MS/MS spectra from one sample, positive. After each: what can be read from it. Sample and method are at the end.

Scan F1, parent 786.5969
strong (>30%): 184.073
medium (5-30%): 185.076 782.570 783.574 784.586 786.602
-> Fragments are those of a phosphatidylcholine. Mass fits PC 36:2, C44H84NO8P, as [M+H]+. Only the total of carbons and double bonds is known. Observed at 5.3 min.

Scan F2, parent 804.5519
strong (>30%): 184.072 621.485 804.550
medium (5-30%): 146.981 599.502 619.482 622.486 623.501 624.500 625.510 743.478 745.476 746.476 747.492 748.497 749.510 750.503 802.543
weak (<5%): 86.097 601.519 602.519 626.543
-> The ion is C44H80NNaO8P+. Likely class: Glycerophospholipids. Observed at 5.3 min.
Annotated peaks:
- 804.550: C44H80NNaO8P+ precursor
- 747.492: C41H73NaO8P+
- 746.476: C40H70NNaO8P+
- 745.476: C41H71NaO8P+
- 146.981: C2H5NaO4P+
- 86.097: C5H12N+

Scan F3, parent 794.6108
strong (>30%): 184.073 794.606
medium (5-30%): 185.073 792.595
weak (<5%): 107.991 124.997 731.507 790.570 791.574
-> [M+H]+ of PC O-38:5, C46H84NO7P (rule-based lipid annotation). Sum composition; the individual chains are not resolved. Observed at 5.3 min.

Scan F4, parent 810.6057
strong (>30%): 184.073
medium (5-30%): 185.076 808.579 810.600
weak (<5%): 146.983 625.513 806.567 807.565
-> Likely formula C46H84NO8P ([M+H]+, ion C46H85NO8P+). Observed at 5.2 min.

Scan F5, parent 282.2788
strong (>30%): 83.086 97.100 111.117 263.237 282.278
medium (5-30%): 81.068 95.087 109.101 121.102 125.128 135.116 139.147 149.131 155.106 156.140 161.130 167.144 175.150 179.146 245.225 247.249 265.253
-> The ion is C18H36NO+. Observed at 5.2 min.
Annotated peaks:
- 282.278: C18H36NO+ precursor
- 265.253: C18H33O+
- 167.144: C11H19O+
- 149.131: C11H17+
- 139.147: C10H19+
- 135.116: C10H15+
- 121.102: C9H13+
- 111.117: C8H15+
- 109.101: C8H13+
- 97.100: C7H13+
- 95.087: C7H11+
- 83.086: C6H11+
- 81.068: C6H9+

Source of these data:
Organism or sample type: Homo sapiens
Instrument: maXis
Study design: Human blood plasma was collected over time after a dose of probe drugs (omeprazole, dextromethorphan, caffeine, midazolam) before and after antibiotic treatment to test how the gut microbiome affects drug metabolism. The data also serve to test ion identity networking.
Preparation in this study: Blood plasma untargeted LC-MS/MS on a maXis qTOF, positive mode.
Clinical group: after antibiotics
Material: blood plasma
Time: 060 min after dosing
Treatment: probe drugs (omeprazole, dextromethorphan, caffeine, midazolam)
Method: LC-MS/MS positive mode maXis
Study: INN - Drug Metabolism Blood
